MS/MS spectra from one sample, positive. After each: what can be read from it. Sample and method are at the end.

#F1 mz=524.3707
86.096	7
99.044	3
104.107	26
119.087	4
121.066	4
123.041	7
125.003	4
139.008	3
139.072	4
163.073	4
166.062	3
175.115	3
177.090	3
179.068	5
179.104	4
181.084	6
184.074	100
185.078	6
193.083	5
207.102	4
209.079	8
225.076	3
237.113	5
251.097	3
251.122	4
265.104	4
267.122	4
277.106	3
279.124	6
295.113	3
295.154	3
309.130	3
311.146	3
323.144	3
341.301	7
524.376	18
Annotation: Fragments are those of a lysophosphatidylcholine. Mass fits LPC 18:0, C26H54NO7P, as [M+H]+. RT 7.7 min.
Fragment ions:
- 86.096 C5H12N+
- 104.107 C5H14NO+
- 184.074 C5H15NO4P+
- 237.113 C13H17O4+
- 524.376 C26H55NO7P+ (precursor)

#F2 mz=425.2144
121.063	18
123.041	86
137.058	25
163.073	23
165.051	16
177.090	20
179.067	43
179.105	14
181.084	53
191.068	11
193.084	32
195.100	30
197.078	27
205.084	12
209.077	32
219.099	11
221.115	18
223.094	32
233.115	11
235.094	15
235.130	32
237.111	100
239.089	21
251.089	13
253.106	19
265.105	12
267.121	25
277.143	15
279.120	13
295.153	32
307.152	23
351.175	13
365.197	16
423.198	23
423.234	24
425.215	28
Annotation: Likely formula C20H34O8 ([M+Na]+, ion C20H34NaO8+). RT 12.6 min.
Fragment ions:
- 121.063 C6H10NaO+
- 123.041 C5H8NaO2+
- 137.058 C6H10NaO2+
- 163.073 C8H12NaO2+
- 177.090 C9H14NaO2+
- 179.067 C8H12NaO3+
- 179.105 C9H16NaO2+
- 181.084 C8H14NaO3+
- 191.068 C9H12NaO3+
- 193.084 C9H14NaO3+
- 195.100 C9H16NaO3+
- 197.078 C8H14NaO4+
- 205.084 C10H14NaO3+
- 219.099 C11H16NaO3+
- 221.115 C11H18NaO3+
- 223.094 C10H16NaO4+
- 233.115 C12H18NaO3+
- 235.094 C11H16NaO4+
- 235.130 C12H20NaO3+
- 237.111 C11H18NaO4+
- 239.089 C10H16NaO5+
- 251.089 C11H16NaO5+
- 253.106 C13H17O5+
- 265.105 C12H18NaO5+
- 267.121 C12H20NaO5+
- 279.120 C13H20NaO5+
- 295.153 C16H23O5+
- 307.152 C15H24NaO5+
- 365.197 C20H29O6+ (loss of H5NaO2)
- 425.215 C20H34NaO8+ (precursor)

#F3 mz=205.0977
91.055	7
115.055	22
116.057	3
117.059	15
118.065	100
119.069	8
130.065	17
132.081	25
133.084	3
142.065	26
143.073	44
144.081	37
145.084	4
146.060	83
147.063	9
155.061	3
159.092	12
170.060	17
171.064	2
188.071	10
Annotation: Neutral formula C11H12N2O2 ([M+H]+); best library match Tryptophan, SMILES NC(Cc1c[nH]c2ccccc12)C(=O)O. Class: Indoles and derivatives. RT 0.9 min.
Fragment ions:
- 91.055 C7H7+
- 115.055 C9H7+ (loss of C2H6N2O2)
- 118.065 C8H8N+ (loss of C3H5NO2)
- 130.065 C9H8N+ indolylmethyl (quinolinium)
- 132.081 C9H10N+ (loss of C2H3NO2)
- 142.065 C10H8N+ (loss of CH5NO2)
- 143.073 C10H9N+•
- 144.081 C10H10N+ (loss of CH3NO2)
- 146.060 C9H8NO+ (loss of C2H5NO)
- 159.092 C10H11N2+ tryptophan immonium
- 170.060 C11H8NO+ (loss of H2O + NH3)
- 188.071 C11H10NO2+ (loss of NH3)

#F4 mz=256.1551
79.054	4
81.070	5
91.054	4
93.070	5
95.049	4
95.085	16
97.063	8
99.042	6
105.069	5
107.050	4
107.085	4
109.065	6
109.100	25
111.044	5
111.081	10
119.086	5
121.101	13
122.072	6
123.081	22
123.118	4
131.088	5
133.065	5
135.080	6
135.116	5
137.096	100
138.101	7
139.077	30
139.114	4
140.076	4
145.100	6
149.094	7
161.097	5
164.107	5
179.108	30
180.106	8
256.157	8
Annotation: The ion is C13H22NO4+. RT 11.7 min.
Fragment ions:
- 79.054 C6H7+
- 81.070 C6H9+
- 91.054 C7H7+
- 93.070 C7H9+
- 95.049 C6H7O+
- 95.085 C7H11+
- 105.069 C8H9+
- 107.050 C7H7O+
- 107.085 C8H11+
- 109.065 C7H9O+
- 111.044 C6H7O2+
- 111.081 C7H11O+
- 119.086 C9H11+
- 121.101 C9H13+
- 123.081 C8H11O+
- 133.065 C9H9O+
- 135.080 C9H11O+
- 135.116 C10H15+
- 137.096 C9H13O+
- 161.097 C11H13O+ (loss of C2H9NO3)
- 164.107 C10H14NO+ (loss of C3H8O3)
- 179.108 C11H15O2+ (loss of C2H7NO2)
- 256.157 C13H22NO4+ (precursor)

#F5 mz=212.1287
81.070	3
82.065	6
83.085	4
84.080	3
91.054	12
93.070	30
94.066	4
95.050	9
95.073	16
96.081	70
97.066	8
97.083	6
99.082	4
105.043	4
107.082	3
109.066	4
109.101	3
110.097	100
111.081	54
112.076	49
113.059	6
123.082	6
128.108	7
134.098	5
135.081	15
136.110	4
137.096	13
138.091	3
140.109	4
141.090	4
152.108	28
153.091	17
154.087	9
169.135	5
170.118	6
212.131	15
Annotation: The ion is C11H18NO3+. RT 13.2 min.
Fragment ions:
- 82.065 C5H8N+
- 91.054 C7H7+
- 93.070 C7H9+
- 95.050 C6H7O+
- 96.081 C6H10N+
- 97.066 C6H9O+
- 110.097 C7H12N+
- 111.081 C7H11O+
- 112.076 C6H10NO+
- 113.059 C6H9O2+ (loss of C5H9NO)
- 123.082 C8H11O+ (loss of C3H7NO2)
- 128.108 C7H14NO+ (loss of C4H4O2)
- 135.081 C9H11O+ (loss of C2H7NO2)
- 137.096 C9H13O+ (loss of C2H5NO2)
- 152.108 C9H14NO+ (loss of C2H4O2)
- 153.091 C9H13O2+ (loss of C2H5NO)
- 154.087 C8H12NO2+ (loss of C3H6O)
- 170.118 C9H16NO2+ (loss of C2H2O)
- 212.131 C11H18NO3+ (precursor)

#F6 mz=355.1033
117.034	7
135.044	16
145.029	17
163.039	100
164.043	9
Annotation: [M+H]+ of Chlorogenic Acid (C16H18O9); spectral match. O=C(C=Cc1ccc(O)c(O)c1)OC1CC(O)(C(=O)O)CC(O)C1O Ambiguous: Cryptochlorogenic acid (O=C(C=Cc1ccc(O)c(O)c1)OC1C(O)CC(O)(C(=O)O)CC1O) fits too. Class: Organic oxygen compounds / Organooxygen compounds. RT 2.4 min.
Fragment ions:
- 117.034 C8H5O+
- 135.044 C8H7O2+
- 145.029 C9H5O2+
- 163.039 C9H7O3+

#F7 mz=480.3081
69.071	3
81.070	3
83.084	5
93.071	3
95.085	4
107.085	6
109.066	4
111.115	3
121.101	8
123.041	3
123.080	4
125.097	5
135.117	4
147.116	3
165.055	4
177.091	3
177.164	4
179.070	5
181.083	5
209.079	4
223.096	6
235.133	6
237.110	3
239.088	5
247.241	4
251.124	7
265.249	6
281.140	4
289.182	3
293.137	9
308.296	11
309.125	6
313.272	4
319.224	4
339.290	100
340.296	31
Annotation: LPE 18:1, C23H46NO7P, [M+H]+; lysophosphatidylethanolamine by its class-specific fragments. The chain is known only by its carbons and double bonds. RT 7.0 min.
Fragment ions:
- 109.066 C7H9O+
- 121.101 C9H13+
- 123.080 C8H11O+
- 125.097 C8H13O+
- 179.070 C10H11O3+
- 223.096 C12H15O4+
- 235.133 C14H19O3+
- 308.296 C20H38NO+
- 339.290 C21H39O3+

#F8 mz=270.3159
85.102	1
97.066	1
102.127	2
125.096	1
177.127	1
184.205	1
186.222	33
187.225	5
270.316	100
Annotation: The ion is C18H40N+. Class: Organonitrogen compounds. RT 6.7 min.
Fragment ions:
- 102.127 C6H16N+
- 184.205 C12H26N+ (loss of C6H14)
- 186.222 C12H28N+ (loss of C6H12)
- 270.316 C18H40N+ (precursor)

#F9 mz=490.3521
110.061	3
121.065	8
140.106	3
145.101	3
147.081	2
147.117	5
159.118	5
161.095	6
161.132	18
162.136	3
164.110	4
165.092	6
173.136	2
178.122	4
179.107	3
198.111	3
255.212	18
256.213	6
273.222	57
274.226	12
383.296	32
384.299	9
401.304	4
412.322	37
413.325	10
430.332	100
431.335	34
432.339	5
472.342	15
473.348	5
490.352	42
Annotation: Likely formula C29H47NO5 ([M+H]+, ion C29H48NO5+). Class: Steroids and steroid derivatives. RT 4.4 min.
Possible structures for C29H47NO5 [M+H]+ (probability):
- CC(=O)OC1CC(CO)CNC12OC1CC3C4CCC5CC(O)CCC5(C)C4CCC3(C)C1C2C (in silico) 0.15
- CC(=O)OC1CCC2(C)C(CCC3C2CCC2(C)C3CC3OC4(NCC(CO)CC4O)C(C)C32)C1 (in silico) 0.03
- none of these 0.82
Fragment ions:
- 121.065 C8H9O+
- 147.117 C11H15+
- 159.118 C12H15+
- 161.095 C11H13O+
- 161.132 C12H17+
- 165.092 C10H13O2+
- 255.212 C19H27+
- 273.222 C19H29O+
- 383.296 C26H39O2+
- 401.304 C26H41O3+ (loss of C3H7NO2)
- 412.322 C27H42NO2+ (loss of C2H6O3)
- 430.332 C27H44NO3+ (loss of C2H4O2)
- 472.342 C29H46NO4+ (loss of H2O)
- 490.352 C29H48NO5+ (precursor)

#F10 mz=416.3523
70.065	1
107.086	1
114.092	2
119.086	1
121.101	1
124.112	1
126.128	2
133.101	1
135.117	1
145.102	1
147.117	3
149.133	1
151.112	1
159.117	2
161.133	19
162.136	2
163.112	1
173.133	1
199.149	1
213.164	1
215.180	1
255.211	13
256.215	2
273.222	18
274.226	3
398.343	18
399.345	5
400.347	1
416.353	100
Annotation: C27H45NO2, seen as [M+H]+. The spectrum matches Tomatidine, C1(O)CCC2(C)C(CCC3C2CCC2(C)C3CC3OC4(CCC(C)CN4)C(C)C32)C1 (MSI level 2). Compound class: Lipids and lipid-like molecules / Steroids and steroid derivatives. RT 4.6 min.
Fragment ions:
- 70.065 C4H8N+
- 107.086 C8H11+
- 114.092 C6H12NO+
- 124.112 C8H14N+
- 126.128 C8H16N+
- 135.117 C10H15+
- 145.102 C11H13+
- 147.117 C11H15+
- 159.117 C12H15+
- 161.133 C12H17+
- 255.211 C19H27+
- 273.222 C19H29O+
- 398.343 C27H44NO+ (loss of H2O)
- 416.353 C27H46NO2+ (precursor)

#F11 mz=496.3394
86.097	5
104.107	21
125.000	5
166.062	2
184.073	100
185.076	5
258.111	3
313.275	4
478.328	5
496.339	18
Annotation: Lipid: LPC 16:0 (C24H50NO7P, [M+H]+). RT 7.0 min.
Fragment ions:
- 86.097 C5H12N+
- 104.107 C5H14NO+
- 125.000 C2H6O4P+
- 184.073 C5H15NO4P+
- 313.275 C19H37O3+
- 478.328 C24H49NO6P+ (loss of H2O)
- 496.339 C24H51NO7P+ (precursor)

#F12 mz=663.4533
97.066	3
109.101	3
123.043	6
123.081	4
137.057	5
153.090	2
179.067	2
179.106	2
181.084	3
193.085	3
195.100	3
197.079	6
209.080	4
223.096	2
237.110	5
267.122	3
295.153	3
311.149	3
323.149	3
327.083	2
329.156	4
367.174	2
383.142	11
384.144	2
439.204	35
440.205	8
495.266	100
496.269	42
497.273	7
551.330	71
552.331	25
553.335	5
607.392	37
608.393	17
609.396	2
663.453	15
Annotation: Neutral formula C42H63O4P ([M+H]+); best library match Tris(2,4-di-tert-butylphenyl)phosphate, SMILES C(C)(C)(C)c1cc(C(C)(C)C)ccc1OP(=O)(Oc1ccc(C(C)(C)C)cc1C(C)(C)C)Oc1ccc(C(C)(C)C)cc1C(C)(C)C. Compound class: Organic acids and derivatives / Organic phosphoric acids and derivatives. RT 11.5 min.
Fragment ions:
- 383.142 C22H24O4P+
- 439.204 C26H32O4P+
- 495.266 C30H40O4P+
- 551.330 C34H48O4P+
- 607.392 C38H56O4P+ (loss of C4H8)
- 663.453 C42H64O4P+ (precursor)

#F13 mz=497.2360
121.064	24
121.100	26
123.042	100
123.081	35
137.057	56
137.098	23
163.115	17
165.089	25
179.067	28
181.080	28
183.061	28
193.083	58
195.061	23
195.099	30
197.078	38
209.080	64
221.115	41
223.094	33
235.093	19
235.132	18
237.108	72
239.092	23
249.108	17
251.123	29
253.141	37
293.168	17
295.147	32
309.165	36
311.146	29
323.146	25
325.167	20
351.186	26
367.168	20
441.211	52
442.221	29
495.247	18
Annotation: Unassigned. RT 8.3 min.

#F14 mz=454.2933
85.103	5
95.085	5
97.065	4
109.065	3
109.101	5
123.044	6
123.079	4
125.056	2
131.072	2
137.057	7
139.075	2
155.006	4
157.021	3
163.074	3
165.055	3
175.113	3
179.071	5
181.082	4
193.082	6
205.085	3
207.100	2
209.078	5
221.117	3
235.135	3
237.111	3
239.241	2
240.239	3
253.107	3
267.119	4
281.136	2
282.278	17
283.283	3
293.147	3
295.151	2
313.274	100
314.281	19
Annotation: Lipid: LPE 16:0 (C21H44NO7P, [M+H]+). RT 6.9 min.
Fragment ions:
- 95.085 C7H11+
- 97.065 C6H9O+
- 109.101 C8H13+
- 123.044 C7H7O2+
- 179.071 C10H11O3+
- 282.278 C18H36NO+
- 313.274 C19H37O3+

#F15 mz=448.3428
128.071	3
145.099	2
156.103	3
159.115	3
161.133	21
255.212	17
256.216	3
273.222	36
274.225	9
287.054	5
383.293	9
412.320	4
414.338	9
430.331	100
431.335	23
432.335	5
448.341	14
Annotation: The ion is C27H46NO4+. Class: Steroids and steroid derivatives. RT 4.2 min.
Fragment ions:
- 161.133 C12H17+
- 255.212 C19H27+
- 273.222 C19H29O+
- 412.320 C27H42NO2+ (loss of 2 H2O)
- 430.331 C27H44NO3+ (loss of H2O)
- 448.341 C27H46NO4+ (precursor)

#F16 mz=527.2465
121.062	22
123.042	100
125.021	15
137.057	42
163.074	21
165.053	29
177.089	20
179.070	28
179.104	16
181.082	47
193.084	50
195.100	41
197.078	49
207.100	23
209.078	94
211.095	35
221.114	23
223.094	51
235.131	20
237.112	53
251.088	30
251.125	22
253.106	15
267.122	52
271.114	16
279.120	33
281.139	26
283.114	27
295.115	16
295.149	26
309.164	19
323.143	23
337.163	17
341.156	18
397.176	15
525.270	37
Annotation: No confident match or formula. RT 12.8 min.

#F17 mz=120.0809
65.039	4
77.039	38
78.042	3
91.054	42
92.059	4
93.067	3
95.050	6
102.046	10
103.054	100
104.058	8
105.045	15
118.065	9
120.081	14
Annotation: The ion is C8H10N+. RT 0.5 min.
Fragment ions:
- 77.039 C6H5+ (loss of C2H5N)
- 91.054 C7H7+ (loss of CH3N)
- 102.046 C8H6+•
- 103.054 C8H7+ (loss of NH3)
- 120.081 C8H10N+ (precursor)

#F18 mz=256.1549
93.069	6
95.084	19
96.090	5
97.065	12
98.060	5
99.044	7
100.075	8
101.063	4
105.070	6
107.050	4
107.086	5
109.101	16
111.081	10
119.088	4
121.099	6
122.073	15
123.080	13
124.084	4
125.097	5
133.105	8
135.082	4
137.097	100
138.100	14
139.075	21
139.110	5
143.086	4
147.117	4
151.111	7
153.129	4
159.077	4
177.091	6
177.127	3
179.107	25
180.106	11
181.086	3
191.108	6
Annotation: The ion is C13H22NO4+. RT 11.1 min.
Fragment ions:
- 97.065 C6H9O+
- 98.060 C5H8NO+
- 99.044 C5H7O2+
- 105.070 C8H9+
- 107.050 C7H7O+
- 107.086 C8H11+
- 109.101 C8H13+
- 111.081 C7H11O+
- 122.073 C8H10O+•
- 123.080 C8H11O+
- 125.097 C8H13O+
- 137.097 C9H13O+
- 139.075 C8H11O2+
- 151.111 C10H15O+
- 177.091 C11H13O2+ (loss of C2H9NO2)
- 179.107 C11H15O2+ (loss of C2H7NO2)

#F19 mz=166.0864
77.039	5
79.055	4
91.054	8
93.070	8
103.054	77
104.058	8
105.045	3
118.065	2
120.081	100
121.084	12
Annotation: C9H11NO2, seen as [M+H]+. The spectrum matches Phenylalanine, C(N)(Cc1ccccc1)C(=O)O (MSI level 2). Belongs to Organic acids and derivatives > Carboxylic acids and derivatives. RT 0.5 min.
Fragment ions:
- 79.055 C6H7+ (loss of C3H5NO2)
- 91.054 C7H7+ benzyl/tropylium
- 93.070 C7H9+ (loss of C2H3NO2)
- 103.054 C8H7+ (loss of CH5NO2)
- 118.065 C8H8N+ (loss of CH4O2)
- 120.081 C8H10N+ phenylalanine immonium

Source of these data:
Species named by the depositors: Homo sapiens
Mass spectrometer: maXis
Extract: ethanol
Method: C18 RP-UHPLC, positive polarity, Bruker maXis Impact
Material: tomatoes.A
Study: CIAO C18-LC-MS/MS Positive Polarity
Accession: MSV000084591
